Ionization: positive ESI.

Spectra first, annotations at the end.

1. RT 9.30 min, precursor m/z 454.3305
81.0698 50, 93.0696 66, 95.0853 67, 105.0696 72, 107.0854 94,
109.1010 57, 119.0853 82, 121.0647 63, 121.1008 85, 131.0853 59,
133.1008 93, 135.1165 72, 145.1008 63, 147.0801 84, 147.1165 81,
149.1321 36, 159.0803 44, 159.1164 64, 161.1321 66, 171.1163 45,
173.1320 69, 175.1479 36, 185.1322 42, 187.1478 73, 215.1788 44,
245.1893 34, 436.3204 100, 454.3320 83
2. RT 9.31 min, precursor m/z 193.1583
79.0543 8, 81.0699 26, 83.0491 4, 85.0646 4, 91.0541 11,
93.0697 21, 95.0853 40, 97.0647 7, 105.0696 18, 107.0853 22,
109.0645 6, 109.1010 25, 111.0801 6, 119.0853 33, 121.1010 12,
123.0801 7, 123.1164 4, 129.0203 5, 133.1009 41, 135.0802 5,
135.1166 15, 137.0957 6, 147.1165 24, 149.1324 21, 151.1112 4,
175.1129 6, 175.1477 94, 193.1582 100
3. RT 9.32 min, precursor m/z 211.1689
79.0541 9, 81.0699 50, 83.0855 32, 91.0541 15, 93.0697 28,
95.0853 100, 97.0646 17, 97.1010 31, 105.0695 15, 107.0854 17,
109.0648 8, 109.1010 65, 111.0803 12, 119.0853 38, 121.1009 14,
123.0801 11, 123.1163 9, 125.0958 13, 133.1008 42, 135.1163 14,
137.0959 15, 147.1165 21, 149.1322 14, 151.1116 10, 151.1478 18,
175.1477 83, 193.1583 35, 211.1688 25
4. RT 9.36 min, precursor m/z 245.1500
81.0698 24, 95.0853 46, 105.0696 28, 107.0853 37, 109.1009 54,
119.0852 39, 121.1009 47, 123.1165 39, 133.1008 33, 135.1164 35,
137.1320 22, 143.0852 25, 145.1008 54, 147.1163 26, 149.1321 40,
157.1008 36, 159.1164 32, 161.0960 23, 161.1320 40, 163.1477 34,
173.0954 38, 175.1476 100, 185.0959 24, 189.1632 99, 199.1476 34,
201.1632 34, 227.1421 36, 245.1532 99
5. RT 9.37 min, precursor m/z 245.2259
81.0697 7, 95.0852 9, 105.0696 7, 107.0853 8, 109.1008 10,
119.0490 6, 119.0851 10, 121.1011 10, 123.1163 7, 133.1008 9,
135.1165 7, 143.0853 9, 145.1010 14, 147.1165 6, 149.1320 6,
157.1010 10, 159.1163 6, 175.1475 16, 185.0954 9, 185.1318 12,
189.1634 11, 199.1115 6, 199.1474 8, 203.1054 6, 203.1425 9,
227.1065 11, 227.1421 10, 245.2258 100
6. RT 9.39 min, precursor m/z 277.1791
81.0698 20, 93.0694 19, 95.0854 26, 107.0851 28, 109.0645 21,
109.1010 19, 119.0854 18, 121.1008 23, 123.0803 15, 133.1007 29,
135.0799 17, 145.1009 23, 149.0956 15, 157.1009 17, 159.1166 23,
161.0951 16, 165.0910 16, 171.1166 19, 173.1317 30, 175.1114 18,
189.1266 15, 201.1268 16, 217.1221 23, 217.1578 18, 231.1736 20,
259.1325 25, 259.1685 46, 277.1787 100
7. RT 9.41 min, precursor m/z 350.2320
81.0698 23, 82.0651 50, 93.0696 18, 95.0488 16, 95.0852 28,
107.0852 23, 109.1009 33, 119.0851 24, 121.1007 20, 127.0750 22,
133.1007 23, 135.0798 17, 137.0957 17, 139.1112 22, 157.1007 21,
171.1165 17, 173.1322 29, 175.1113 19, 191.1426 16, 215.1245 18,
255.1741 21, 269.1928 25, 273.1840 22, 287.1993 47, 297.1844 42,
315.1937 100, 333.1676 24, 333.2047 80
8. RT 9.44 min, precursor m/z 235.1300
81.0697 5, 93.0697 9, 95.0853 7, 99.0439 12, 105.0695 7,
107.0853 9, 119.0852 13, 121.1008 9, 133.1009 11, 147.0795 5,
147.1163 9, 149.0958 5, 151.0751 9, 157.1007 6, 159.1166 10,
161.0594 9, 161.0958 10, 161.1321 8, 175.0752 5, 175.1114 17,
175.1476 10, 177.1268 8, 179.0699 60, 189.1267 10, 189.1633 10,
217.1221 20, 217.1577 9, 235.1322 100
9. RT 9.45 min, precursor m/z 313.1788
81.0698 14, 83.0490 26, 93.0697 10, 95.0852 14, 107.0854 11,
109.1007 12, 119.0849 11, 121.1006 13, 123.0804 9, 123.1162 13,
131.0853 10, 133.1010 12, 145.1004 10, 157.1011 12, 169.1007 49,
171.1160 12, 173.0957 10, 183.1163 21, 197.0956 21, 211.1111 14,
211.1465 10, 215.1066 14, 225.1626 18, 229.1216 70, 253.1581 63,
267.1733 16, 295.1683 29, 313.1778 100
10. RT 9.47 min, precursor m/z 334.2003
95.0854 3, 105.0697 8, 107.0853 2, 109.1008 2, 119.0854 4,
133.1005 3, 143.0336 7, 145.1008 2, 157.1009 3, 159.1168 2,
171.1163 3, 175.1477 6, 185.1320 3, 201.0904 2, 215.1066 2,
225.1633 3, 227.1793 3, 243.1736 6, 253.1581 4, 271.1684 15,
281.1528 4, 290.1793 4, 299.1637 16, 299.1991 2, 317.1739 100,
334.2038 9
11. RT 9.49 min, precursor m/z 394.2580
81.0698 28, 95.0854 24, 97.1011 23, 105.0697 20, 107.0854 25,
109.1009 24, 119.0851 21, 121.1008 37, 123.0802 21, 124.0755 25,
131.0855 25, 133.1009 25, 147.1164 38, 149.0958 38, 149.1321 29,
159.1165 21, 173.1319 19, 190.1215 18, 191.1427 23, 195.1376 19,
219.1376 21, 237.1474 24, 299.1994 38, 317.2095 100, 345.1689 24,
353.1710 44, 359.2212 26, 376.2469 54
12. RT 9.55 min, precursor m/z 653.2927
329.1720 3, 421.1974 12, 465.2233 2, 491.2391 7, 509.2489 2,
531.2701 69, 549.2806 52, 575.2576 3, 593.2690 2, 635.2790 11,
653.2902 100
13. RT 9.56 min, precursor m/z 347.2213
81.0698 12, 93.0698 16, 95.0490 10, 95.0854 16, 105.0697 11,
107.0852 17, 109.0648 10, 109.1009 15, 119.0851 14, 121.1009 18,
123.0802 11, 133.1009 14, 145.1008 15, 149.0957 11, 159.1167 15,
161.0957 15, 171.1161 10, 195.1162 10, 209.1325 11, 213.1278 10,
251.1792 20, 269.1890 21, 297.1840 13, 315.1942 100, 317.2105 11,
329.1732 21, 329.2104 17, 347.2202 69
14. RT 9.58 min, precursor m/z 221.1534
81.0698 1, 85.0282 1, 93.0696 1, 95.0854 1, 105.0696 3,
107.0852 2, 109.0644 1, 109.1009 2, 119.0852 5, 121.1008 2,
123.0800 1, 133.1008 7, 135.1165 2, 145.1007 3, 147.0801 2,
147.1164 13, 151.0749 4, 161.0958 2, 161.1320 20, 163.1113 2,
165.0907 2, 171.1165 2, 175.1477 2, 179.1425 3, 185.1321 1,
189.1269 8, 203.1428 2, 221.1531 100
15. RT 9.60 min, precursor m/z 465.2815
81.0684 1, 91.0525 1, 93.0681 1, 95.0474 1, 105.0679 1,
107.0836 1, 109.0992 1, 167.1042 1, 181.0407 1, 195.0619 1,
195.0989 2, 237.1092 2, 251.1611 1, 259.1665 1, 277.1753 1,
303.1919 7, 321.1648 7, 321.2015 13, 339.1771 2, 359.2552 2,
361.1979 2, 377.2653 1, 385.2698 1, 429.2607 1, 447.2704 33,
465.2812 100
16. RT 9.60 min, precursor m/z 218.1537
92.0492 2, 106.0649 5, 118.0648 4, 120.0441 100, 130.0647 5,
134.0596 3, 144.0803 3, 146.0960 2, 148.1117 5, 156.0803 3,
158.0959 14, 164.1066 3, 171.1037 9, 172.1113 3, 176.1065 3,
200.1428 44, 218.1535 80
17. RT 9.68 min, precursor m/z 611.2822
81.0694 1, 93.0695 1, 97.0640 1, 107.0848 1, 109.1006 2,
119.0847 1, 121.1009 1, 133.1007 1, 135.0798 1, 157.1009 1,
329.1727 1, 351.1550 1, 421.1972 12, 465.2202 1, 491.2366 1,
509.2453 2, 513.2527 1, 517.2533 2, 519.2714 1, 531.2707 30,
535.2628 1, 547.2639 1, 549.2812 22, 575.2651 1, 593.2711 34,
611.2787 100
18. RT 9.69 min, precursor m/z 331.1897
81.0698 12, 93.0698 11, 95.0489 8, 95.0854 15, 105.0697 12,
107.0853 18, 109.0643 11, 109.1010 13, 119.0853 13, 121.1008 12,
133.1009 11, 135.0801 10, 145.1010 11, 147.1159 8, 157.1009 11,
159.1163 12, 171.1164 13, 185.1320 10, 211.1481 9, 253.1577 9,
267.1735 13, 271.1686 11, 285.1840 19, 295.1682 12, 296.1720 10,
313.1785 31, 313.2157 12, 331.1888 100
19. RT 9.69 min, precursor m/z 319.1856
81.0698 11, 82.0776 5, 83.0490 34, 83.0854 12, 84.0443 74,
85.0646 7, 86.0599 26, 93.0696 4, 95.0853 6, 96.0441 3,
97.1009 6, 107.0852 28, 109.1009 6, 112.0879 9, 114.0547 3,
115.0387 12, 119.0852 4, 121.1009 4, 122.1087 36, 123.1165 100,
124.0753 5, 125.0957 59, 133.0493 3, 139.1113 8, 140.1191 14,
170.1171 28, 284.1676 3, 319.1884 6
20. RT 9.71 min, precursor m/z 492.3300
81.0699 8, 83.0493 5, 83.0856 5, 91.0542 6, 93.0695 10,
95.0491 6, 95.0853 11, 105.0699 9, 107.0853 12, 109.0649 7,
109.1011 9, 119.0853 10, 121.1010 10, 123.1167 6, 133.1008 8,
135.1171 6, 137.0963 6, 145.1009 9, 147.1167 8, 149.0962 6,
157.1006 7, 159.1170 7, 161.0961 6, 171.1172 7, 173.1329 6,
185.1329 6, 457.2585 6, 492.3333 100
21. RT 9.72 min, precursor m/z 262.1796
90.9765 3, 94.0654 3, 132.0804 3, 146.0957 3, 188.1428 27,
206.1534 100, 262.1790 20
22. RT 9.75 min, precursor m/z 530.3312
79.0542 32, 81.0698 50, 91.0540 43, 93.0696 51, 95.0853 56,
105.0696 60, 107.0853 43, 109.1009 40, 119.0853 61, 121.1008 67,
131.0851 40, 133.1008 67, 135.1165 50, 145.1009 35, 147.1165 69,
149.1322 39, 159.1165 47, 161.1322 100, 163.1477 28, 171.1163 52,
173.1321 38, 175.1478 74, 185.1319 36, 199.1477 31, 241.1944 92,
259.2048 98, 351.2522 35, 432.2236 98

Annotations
1 (454.3305): The ion is C29H44NO3+.
Annotated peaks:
  m/z 81.0698 C6H9+
  m/z 93.0696 C7H9+
  m/z 95.0853 C7H11+
  m/z 105.0696 C8H9+
  m/z 107.0854 C8H11+
  m/z 109.1010 C8H13+
  m/z 119.0853 C9H11+
  m/z 121.0647 C8H9O+
  m/z 131.0853 C10H11+
  m/z 135.1165 C10H15+
  m/z 147.0801 C10H11O+
  m/z 147.1165 C11H15+
  m/z 149.1321 C11H17+
  m/z 159.0803 C11H11O+
  m/z 159.1164 C12H15+
  m/z 161.1321 C12H17+
  m/z 171.1163 C13H15+
  m/z 173.1320 C13H17+
  m/z 175.1479 C13H19+
  m/z 185.1322 C14H17+
  m/z 187.1478 C14H19+
  m/z 215.1788 C16H23+
  m/z 245.1893 C17H25O+
  m/z 436.3204 C29H42NO2+ (loss of H2O)
  m/z 454.3320 precursor
2 (193.1583): The ion is C13H21O+. May be an in-source fragment.
Annotated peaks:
  m/z 79.0543 C6H7+ (loss of C7H14O)
  m/z 81.0699 C6H9+ (loss of C7H12O)
  m/z 83.0491 C5H7O+ (loss of C8H14)
  m/z 85.0646 C5H9O+ (loss of C8H12)
  m/z 91.0541 C7H7+ (loss of C6H14O)
  m/z 93.0697 C7H9+ (loss of C6H12O)
  m/z 95.0853 C7H11+ (loss of C6H10O)
  m/z 97.0647 C6H9O+ (loss of C7H12)
  m/z 105.0696 C8H9+ (loss of C5H12O)
  m/z 107.0853 C8H11+ (loss of C5H10O)
  m/z 109.0645 C7H9O+ (loss of C6H12)
  m/z 109.1010 C8H13+ (loss of C5H8O)
  m/z 111.0801 C7H11O+ (loss of C6H10)
  m/z 119.0853 C9H11+ (loss of C4H10O)
  m/z 123.0801 C8H11O+ (loss of C5H10)
  m/z 123.1164 C9H15+ (loss of C4H6O)
  m/z 135.0802 C9H11O+ (loss of C4H10)
  m/z 135.1166 C10H15+ (loss of C3H6O)
  m/z 137.0957 C9H13O+ (loss of C4H8)
  m/z 147.1165 C11H15+ (loss of C2H6O)
  m/z 149.1324 C11H17+ (loss of C2H4O)
  m/z 151.1112 C10H15O+ (loss of C3H6)
  m/z 175.1477 C13H19+ (loss of H2O)
  m/z 193.1582 precursor
3 (211.1689): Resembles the [M+H-H2O]+ spectrum of 3-hydroxylauric acid (CCCCCCCCCC(O)CC(=O)O, m/z 199.1693); the precursor differs by +C. (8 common, 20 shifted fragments) Ion formula C13H23O2+. Treat the relationship as a lead only.
Annotated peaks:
  m/z 79.0541 C6H7+ (loss of C7H16O2)
  m/z 81.0699 C6H9+ (loss of C7H14O2)
  m/z 83.0855 C6H11+ (loss of C7H12O2)
  m/z 91.0541 C7H7+ (loss of C6H16O2)
  m/z 93.0697 C7H9+ (loss of C6H14O2)
  m/z 95.0853 C7H11+ (loss of C6H12O2)
  m/z 97.0646 C6H9O+ (loss of C7H14O)
  m/z 97.1010 C7H13+ (loss of C6H10O2)
  m/z 105.0695 C8H9+ (loss of C5H14O2)
  m/z 107.0854 C8H11+ (loss of C5H12O2)
  m/z 109.0648 C7H9O+ (loss of C6H14O)
  m/z 109.1010 C8H13+ (loss of C5H10O2)
  m/z 111.0803 C7H11O+ (loss of C6H12O)
  m/z 123.0801 C8H11O+ (loss of C5H12O)
  m/z 123.1163 C9H15+ (loss of C4H8O2)
  m/z 125.0958 C8H13O+ (loss of C5H10O)
  m/z 135.1163 C10H15+ (loss of C3H8O2)
  m/z 137.0959 C9H13O+ (loss of C4H10O)
  m/z 147.1165 C11H15+ (loss of C2H8O2)
  m/z 149.1322 C11H17+ (loss of C2H6O2)
  m/z 151.1116 C10H15O+ (loss of C3H8O)
  m/z 151.1478 C11H19+ (loss of C2H4O2)
  m/z 175.1477 C13H19+ (loss of 2 H2O)
  m/z 193.1583 C13H21O+ (loss of H2O)
  m/z 211.1688 precursor
4 (245.1500): The ion is best explained as C14H22NaO2+.
Annotated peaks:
  m/z 81.0698 C6H9+ (loss of C8H13NaO2)
  m/z 95.0853 C7H11+ (loss of C7H11NaO2)
  m/z 105.0696 C8H9+ (loss of C6H13NaO2)
  m/z 107.0853 C8H11+ (loss of C6H11NaO2)
  m/z 109.1009 C8H13+ (loss of C6H9NaO2)
  m/z 119.0852 C9H11+ (loss of C5H11NaO2)
  m/z 123.1165 C9H15+ (loss of C5H7NaO2)
  m/z 135.1164 C10H15+ (loss of C4H7NaO2)
  m/z 137.1320 C10H17+ (loss of C4H5NaO2)
  m/z 143.0852 C11H11+ (loss of C3H11NaO2)
  m/z 147.1163 C11H15+ (loss of C3H7NaO2)
  m/z 149.1321 C11H17+ (loss of C3H5NaO2)
  m/z 157.1008 C12H13+ (loss of C2H9NaO2)
  m/z 159.1164 C12H15+ (loss of C2H7NaO2)
  m/z 161.0960 C11H13O+ (loss of C3H9NaO)
  m/z 161.1320 C12H17+ (loss of C2H5NaO2)
  m/z 163.1477 C12H19+ (loss of C2H3NaO2)
  m/z 175.1476 C13H19+ (loss of CH3NaO2)
  m/z 245.1532 precursor
5 (245.2259): The ion is C18H29+.
Annotated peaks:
  m/z 81.0697 C6H9+ (loss of C12H20)
  m/z 95.0852 C7H11+ (loss of C11H18)
  m/z 105.0696 C8H9+ (loss of C10H20)
  m/z 107.0853 C8H11+ (loss of C10H18)
  m/z 109.1008 C8H13+ (loss of C10H16)
  m/z 119.0851 C9H11+ (loss of C9H18)
  m/z 123.1163 C9H15+ (loss of C9H14)
  m/z 135.1165 C10H15+ (loss of C8H14)
  m/z 147.1165 C11H15+ (loss of C7H14)
  m/z 149.1320 C11H17+ (loss of C7H12)
  m/z 159.1163 C12H15+ (loss of C6H14)
  m/z 175.1475 C13H19+ (loss of C5H10)
  m/z 189.1634 C14H21+ (loss of C4H8)
  m/z 245.2258 precursor
6 (277.1791): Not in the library, but it fragments like parthenolide (C=C1C(=O)OC2C1CCC(C)=CCCC1(C)OC21) offset by +28.0313 = +C2H4. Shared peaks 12, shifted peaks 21. That gives C17H24O3 ([M+H]+). Treat the relationship as a lead only.
Annotated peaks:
  m/z 81.0698 C6H9+ (loss of C11H16O3)
  m/z 93.0694 C7H9+ (loss of C10H16O3)
  m/z 95.0854 C7H11+ (loss of C10H14O3)
  m/z 107.0851 C8H11+ (loss of C9H14O3)
  m/z 109.0645 C7H9O+ (loss of C10H16O2)
  m/z 109.1010 C8H13+ (loss of C9H12O3)
  m/z 119.0854 C9H11+ (loss of C8H14O3)
  m/z 123.0803 C8H11O+ (loss of C9H14O2)
  m/z 149.0956 C10H13O+ (loss of C7H12O2)
  m/z 157.1009 C12H13+ (loss of C5H12O3)
  m/z 159.1166 C12H15+ (loss of C5H10O3)
  m/z 161.0951 C11H13O+ (loss of C6H12O2)
  m/z 165.0910 C10H13O2+ (loss of C7H12O)
  m/z 171.1166 C13H15+ (loss of C4H10O3)
  m/z 173.1317 C13H17+ (loss of C4H8O3)
  m/z 175.1114 C12H15O+ (loss of C5H10O2)
  m/z 189.1266 C13H17O+ (loss of C4H8O2)
  m/z 201.1268 C14H17O+ (loss of C3H8O2)
  m/z 217.1221 C14H17O2+ (loss of C3H8O)
  m/z 217.1578 C15H21O+ (loss of C2H4O2)
  m/z 231.1736 C16H23O+ (loss of CH2O2)
  m/z 259.1685 C17H23O2+ (loss of H2O)
  m/z 277.1787 precursor
7 (350.2320): The ion is C20H32NO4+. (p = 1.00).
Annotated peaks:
  m/z 81.0698 C6H9+
  m/z 93.0696 C7H9+
  m/z 95.0488 C6H7O+
  m/z 95.0852 C7H11+
  m/z 107.0852 C8H11+
  m/z 109.1009 C8H13+
  m/z 119.0851 C9H11+
  m/z 127.0750 C7H11O2+
  m/z 135.0798 C9H11O+
  m/z 137.0957 C9H13O+
  m/z 139.1112 C9H15O+
  m/z 157.1007 C12H13+ (loss of C8H19NO4)
  m/z 171.1165 C13H15+ (loss of C7H17NO4)
  m/z 173.1322 C13H17+ (loss of C7H15NO4)
  m/z 175.1113 C12H15O+ (loss of C8H17NO3)
  m/z 191.1426 C13H19O+ (loss of C7H13NO3)
  m/z 255.1741 C18H23O+ (loss of C2H9NO3)
  m/z 273.1840 C18H25O2+ (loss of C2H7NO2)
  m/z 287.1993 C19H27O2+ (loss of CH5NO2)
  m/z 297.1844 C20H25O2+ (loss of 2 H2O + NH3)
  m/z 315.1937 C20H27O3+ (loss of H2O + NH3)
  m/z 333.2047 C20H29O4+ (loss of NH3)
8 (235.1300): The ion is C14H19O3+.
Annotated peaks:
  m/z 81.0697 C6H9+ (loss of C8H10O3)
  m/z 93.0697 C7H9+ (loss of C7H10O3)
  m/z 95.0853 C7H11+ (loss of C7H8O3)
  m/z 99.0439 C5H7O2+ (loss of C9H12O)
  m/z 105.0695 C8H9+ (loss of C6H10O3)
  m/z 107.0853 C8H11+ (loss of C6H8O3)
  m/z 119.0852 C9H11+ (loss of C5H8O3)
  m/z 147.0795 C10H11O+ (loss of C4H8O2)
  m/z 147.1163 C11H15+ (loss of C3H4O3)
  m/z 149.0958 C10H13O+ (loss of C4H6O2)
  m/z 151.0751 C9H11O2+ (loss of C5H8O)
  m/z 157.1007 C12H13+ (loss of C2H6O3)
  m/z 159.1166 C12H15+ (loss of C2H4O3)
  m/z 161.0594 C10H9O2+ (loss of C4H10O)
  m/z 161.0958 C11H13O+ (loss of C3H6O2)
  m/z 161.1321 C12H17+ (loss of C2H2O3)
  m/z 175.0752 C11H11O2+ (loss of C3H8O)
  m/z 175.1114 C12H15O+ (loss of C2H4O2)
  m/z 177.1268 C12H17O+ (loss of C2H2O2)
  m/z 179.0699 C10H11O3+ (loss of C4H8)
  m/z 189.1267 C13H17O+ (loss of CH2O2)
  m/z 217.1221 C14H17O2+ (loss of H2O)
  m/z 235.1322 precursor
9 (313.1788): The ion is C20H25O3+. (p = 1.00).
Annotated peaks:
  m/z 81.0698 C6H9+
  m/z 83.0490 C5H7O+
  m/z 93.0697 C7H9+
  m/z 95.0852 C7H11+
  m/z 107.0854 C8H11+
  m/z 109.1007 C8H13+
  m/z 119.0849 C9H11+ (loss of C11H14O3)
  m/z 123.0804 C8H11O+ (loss of C12H14O2)
  m/z 123.1162 C9H15+ (loss of C11H10O3)
  m/z 131.0853 C10H11+ (loss of C10H14O3)
  m/z 157.1011 C12H13+ (loss of C8H12O3)
  m/z 169.1007 C13H13+ (loss of C7H12O3)
  m/z 171.1160 C13H15+ (loss of C7H10O3)
  m/z 173.0957 C12H13O+ (loss of C8H12O2)
  m/z 183.1163 C14H15+ (loss of C6H10O3)
  m/z 197.0956 C14H13O+ (loss of C6H12O2)
  m/z 211.1111 C15H15O+ (loss of C5H10O2)
  m/z 215.1066 C14H15O2+ (loss of C6H10O)
  m/z 225.1626 C17H21+ (loss of C3H4O3)
  m/z 229.1216 C15H17O2+ (loss of C5H8O)
  m/z 253.1581 C18H21O+ (loss of C2H4O2)
  m/z 267.1733 C19H23O+ (loss of CH2O2)
  m/z 295.1683 C20H23O2+ (loss of H2O)
  m/z 313.1778 precursor
10 (334.2003): C19H28NO4+; most likely C19H24O4 as [M+NH4]+. No structure assigned.
Annotated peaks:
  m/z 105.0697 C8H9+
  m/z 143.0336 C6H7O4+ (loss of C13H21N)
  m/z 175.1477 C13H19+ (loss of C6H9NO4)
  m/z 243.1736 C17H23O+ (loss of C2H5NO3)
  m/z 253.1581 C18H21O+ (loss of CH7NO3)
  m/z 271.1684 C18H23O2+ (loss of CH5NO2)
  m/z 281.1528 C19H21O2+ (loss of 2 H2O + NH3)
  m/z 299.1637 C19H23O3+ (loss of H2O + NH3)
  m/z 317.1739 C19H25O4+ (loss of NH3)
  m/z 334.2038 precursor
11 (394.2580): The ion is C22H36NO5+. (p = 1.00).
Annotated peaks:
  m/z 81.0698 C6H9+
  m/z 95.0854 C7H11+
  m/z 97.1011 C7H13+
  m/z 105.0697 C8H9+
  m/z 107.0854 C8H11+
  m/z 109.1009 C8H13+
  m/z 119.0851 C9H11+
  m/z 123.0802 C8H11O+
  m/z 124.0755 C7H10NO+
  m/z 131.0855 C10H11+
  m/z 147.1164 C11H15+
  m/z 149.0958 C10H13O+
  m/z 149.1321 C11H17+
  m/z 159.1165 C12H15+
  m/z 173.1319 C13H17+
  m/z 190.1215 C12H16NO+
  m/z 191.1427 C13H19O+
  m/z 195.1376 C12H19O2+ (loss of C10H17NO3)
  m/z 219.1376 C14H19O2+ (loss of C8H17NO3)
  m/z 237.1474 C14H21O3+ (loss of C8H15NO2)
  m/z 299.1994 C20H27O2+ (loss of C2H9NO3)
  m/z 317.2095 C20H29O3+ (loss of C2H7NO2)
  m/z 359.2212 C22H31O4+ (loss of H2O + NH3)
  m/z 376.2469 C22H34NO4+ (loss of H2O)
12 (653.2927): C34H46NaO11+; most likely C34H46O11 as [M+Na]+. No structure assigned. (p = 0.94).
Annotated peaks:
  m/z 421.1974 C24H30NaO5+
  m/z 491.2391 C28H36NaO6+ (loss of C6H10O5)
  m/z 531.2701 C31H40NaO6+ (loss of C3H6O5)
  m/z 549.2806 C31H42NaO7+ (loss of C3H4O4)
  m/z 635.2790 C34H44NaO10+ (loss of H2O)
  m/z 653.2902 precursor
13 (347.2213): The ion is C21H31O4+. (p = 1.00).
Annotated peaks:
  m/z 81.0698 C6H9+
  m/z 93.0698 C7H9+
  m/z 95.0490 C6H7O+
  m/z 95.0854 C7H11+
  m/z 105.0697 C8H9+
  m/z 107.0852 C8H11+
  m/z 109.0648 C7H9O+
  m/z 109.1009 C8H13+
  m/z 119.0851 C9H11+
  m/z 123.0802 C8H11O+
  m/z 149.0957 C10H13O+ (loss of C11H18O3)
  m/z 159.1167 C12H15+ (loss of C9H16O4)
  m/z 161.0957 C11H13O+ (loss of C10H18O3)
  m/z 171.1161 C13H15+ (loss of C8H16O4)
  m/z 213.1278 C15H17O+ (loss of C6H14O3)
  m/z 251.1792 C19H23+ (loss of C2H8O4)
  m/z 269.1890 C19H25O+ (loss of C2H6O3)
  m/z 297.1840 C20H25O2+ (loss of CH6O2)
  m/z 315.1942 C20H27O3+ (loss of CH4O)
  m/z 317.2105 C20H29O3+ (loss of CH2O)
  m/z 329.2104 C21H29O3+ (loss of H2O)
  m/z 347.2202 precursor
14 (221.1534): The ion is C14H21O2+. (p = 1.00).
Annotated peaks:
  m/z 81.0698 C6H9+ (loss of C8H12O2)
  m/z 85.0282 C4H5O2+ (loss of C10H16)
  m/z 93.0696 C7H9+ (loss of C7H12O2)
  m/z 95.0854 C7H11+ (loss of C7H10O2)
  m/z 105.0696 C8H9+ (loss of C6H12O2)
  m/z 107.0852 C8H11+ (loss of C6H10O2)
  m/z 109.0644 C7H9O+ (loss of C7H12O)
  m/z 109.1009 C8H13+ (loss of C6H8O2)
  m/z 119.0852 C9H11+ (loss of C5H10O2)
  m/z 123.0800 C8H11O+ (loss of C6H10O)
  m/z 135.1165 C10H15+ (loss of C4H6O2)
  m/z 147.0801 C10H11O+ (loss of C4H10O)
  m/z 147.1164 C11H15+ (loss of C3H6O2)
  m/z 151.0749 C9H11O2+ (loss of C5H10)
  m/z 161.0958 C11H13O+ (loss of C3H8O)
  m/z 161.1320 C12H17+ (loss of C2H4O2)
  m/z 163.1113 C11H15O+ (loss of C3H6O)
  m/z 165.0907 C10H13O2+ (loss of C4H8)
  m/z 171.1165 C13H15+ (loss of CH6O2)
  m/z 175.1477 C13H19+ (loss of CH2O2)
  m/z 179.1425 C12H19O+ (loss of C2H2O)
  m/z 185.1321 C14H17+ (loss of 2 H2O)
  m/z 189.1269 C13H17O+ (loss of CH4O)
  m/z 203.1428 C14H19O+ (loss of H2O)
  m/z 221.1531 precursor
15 (465.2815): C24H42NaO7+; most likely C24H42O7 as [M+Na]+. No structure assigned. (p = 0.97).
Annotated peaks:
  m/z 167.1042 C8H16NaO2+
  m/z 195.0989 C9H16NaO3+
  m/z 237.1092 C11H18NaO4+
  m/z 303.1919 C17H28NaO3+ (loss of C7H14O4)
  m/z 321.2015 C17H30NaO4+ (loss of C7H12O3)
  m/z 339.1771 C16H28NaO6+ (loss of C8H14O)
  m/z 359.2552 C21H36NaO3+ (loss of C3H6O4)
  m/z 361.1979 C19H30NaO5+ (loss of C5H12O2)
  m/z 447.2704 C24H40NaO6+ (loss of H2O)
  m/z 465.2812 precursor
16 (218.1537): C14H20NO+; most likely C14H19NO as [M+H]+. No structure assigned. (p = 0.75).
Annotated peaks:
  m/z 106.0649 C7H8N+ (loss of C7H12O)
  m/z 118.0648 C8H8N+ (loss of C6H12O)
  m/z 120.0441 C7H6NO+ (loss of C7H14)
  m/z 130.0647 C9H8N+ (loss of C5H12O)
  m/z 148.1117 C10H14N+ (loss of C4H6O)
  m/z 158.0959 C11H12N+ (loss of C3H8O)
  m/z 200.1428 C14H18N+ (loss of H2O)
  m/z 218.1535 precursor
17 (611.2822): C32H44NaO10+; most likely C32H44O10 as [M+Na]+. No structure assigned. (p = 0.98).
Annotated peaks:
  m/z 109.1006 C8H13+
  m/z 421.1972 C24H30NaO5+ (loss of C8H14O5)
  m/z 517.2533 C30H38NaO6+ (loss of C2H6O4)
  m/z 531.2707 C31H40NaO6+ (loss of CH4O4)
  m/z 549.2812 C31H42NaO7+ (loss of CH2O3)
  m/z 593.2711 C32H42NaO9+ (loss of H2O)
  m/z 611.2787 precursor
18 (331.1897): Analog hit: 3,8,12,16-tetramethyl-7,18-dioxatricyclo[13.3.0.06,8]octadeca-2,11,15-trien-17-one | CC1=CCCC2(C)OC2CCC(C)=CC2OC(=O)C(C)=C2CC1 | [M+H]+ | delta +13.9793 | +O -H2. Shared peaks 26, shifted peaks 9. That gives C20H26O4 ([M+H]+). Treat the relationship as a lead only.
Annotated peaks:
  m/z 81.0698 C6H9+
  m/z 93.0698 C7H9+
  m/z 95.0489 C6H7O+
  m/z 95.0854 C7H11+
  m/z 105.0697 C8H9+
  m/z 107.0853 C8H11+
  m/z 109.0643 C7H9O+
  m/z 109.1010 C8H13+
  m/z 119.0853 C9H11+
  m/z 135.0801 C9H11O+ (loss of C11H16O3)
  m/z 147.1159 C11H15+ (loss of C9H12O4)
  m/z 157.1009 C12H13+ (loss of C8H14O4)
  m/z 159.1163 C12H15+ (loss of C8H12O4)
  m/z 171.1164 C13H15+ (loss of C7H12O4)
  m/z 185.1320 C14H17+ (loss of C6H10O4)
  m/z 211.1481 C16H19+ (loss of C4H8O4)
  m/z 267.1735 C19H23O+ (loss of CH2O2 + H2O)
  m/z 271.1686 C18H23O2+ (loss of C2H4O2)
  m/z 285.1840 C19H25O2+ (loss of CH2O2)
  m/z 295.1682 C20H23O2+ (loss of 2 H2O)
  m/z 313.1785 C20H25O3+ (loss of H2O)
  m/z 331.1888 precursor
19 (319.1856): The ion is C14H27N2O6+. Another ion of the same compound would help confirm this.
Annotated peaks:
  m/z 81.0698 C6H9+
  m/z 83.0490 C5H7O+
  m/z 83.0854 C6H11+
  m/z 84.0443 C4H6NO+
  m/z 85.0646 C5H9O+
  m/z 86.0599 C4H8NO+
  m/z 95.0853 C7H11+
  m/z 97.1009 C7H13+
  m/z 107.0852 C8H11+
  m/z 109.1009 C8H13+
  m/z 115.0387 C5H7O3+
  m/z 123.1165 C9H15+ (loss of C5H12N2O6)
  m/z 124.0753 C7H10NO+ (loss of C7H17NO5)
  m/z 125.0957 C8H13O+ (loss of C6H14N2O5)
  m/z 139.1113 C9H15O+ (loss of C5H12N2O5)
  m/z 170.1171 C9H16NO2+ (loss of C5H11NO4)
  m/z 319.1884 precursor
20 (492.3300): Level 3: LDGTS 18:5 | C28H45NO6 | [M+H]+.
Annotated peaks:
  m/z 81.0699 C6H9+
  m/z 83.0493 C5H7O+
  m/z 83.0856 C6H11+
  m/z 91.0542 C7H7+
  m/z 93.0695 C7H9+
  m/z 95.0491 C6H7O+
  m/z 95.0853 C7H11+
  m/z 105.0699 C8H9+
  m/z 107.0853 C8H11+
  m/z 109.0649 C7H9O+
  m/z 109.1011 C8H13+
  m/z 119.0853 C9H11+
  m/z 123.1167 C9H15+
  m/z 135.1171 C10H15+
  m/z 137.0963 C9H13O+
  m/z 147.1167 C11H15+
  m/z 149.0962 C10H13O+
  m/z 157.1006 C12H13+
  m/z 159.1170 C12H15+
  m/z 161.0961 C11H13O+
  m/z 171.1172 C13H15+
  m/z 173.1329 C13H17+
  m/z 185.1329 C14H17+
  m/z 492.3333 precursor
21 (262.1796): C16H24NO2+; most likely C16H23NO2 as [M+H]+. No structure assigned. (p = 0.78).
Annotated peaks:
  m/z 188.1428 C13H18N+ (loss of C3H6O2)
  m/z 206.1534 C13H20NO+ (loss of C3H4O)
  m/z 262.1790 precursor
22 (530.3312): The ion is C27H48NO9+. (p = 0.97).
Annotated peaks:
  m/z 79.0542 C6H7+
  m/z 81.0698 C6H9+
  m/z 91.0540 C7H7+
  m/z 93.0696 C7H9+
  m/z 95.0853 C7H11+
  m/z 105.0696 C8H9+
  m/z 107.0853 C8H11+
  m/z 109.1009 C8H13+
  m/z 119.0853 C9H11+
  m/z 131.0851 C10H11+
  m/z 135.1165 C10H15+
  m/z 147.1165 C11H15+
  m/z 149.1322 C11H17+
  m/z 159.1165 C12H15+
  m/z 161.1322 C12H17+
  m/z 163.1477 C12H19+
  m/z 171.1163 C13H15+
  m/z 173.1321 C13H17+
  m/z 175.1478 C13H19+
  m/z 185.1319 C14H17+
  m/z 199.1477 C15H19+
  m/z 241.1944 C18H25+
  m/z 259.2048 C18H27O+
  m/z 351.2522 C21H35O4+ (loss of C6H13NO5)
  m/z 432.2236 C20H34NO9+ (loss of C7H14)
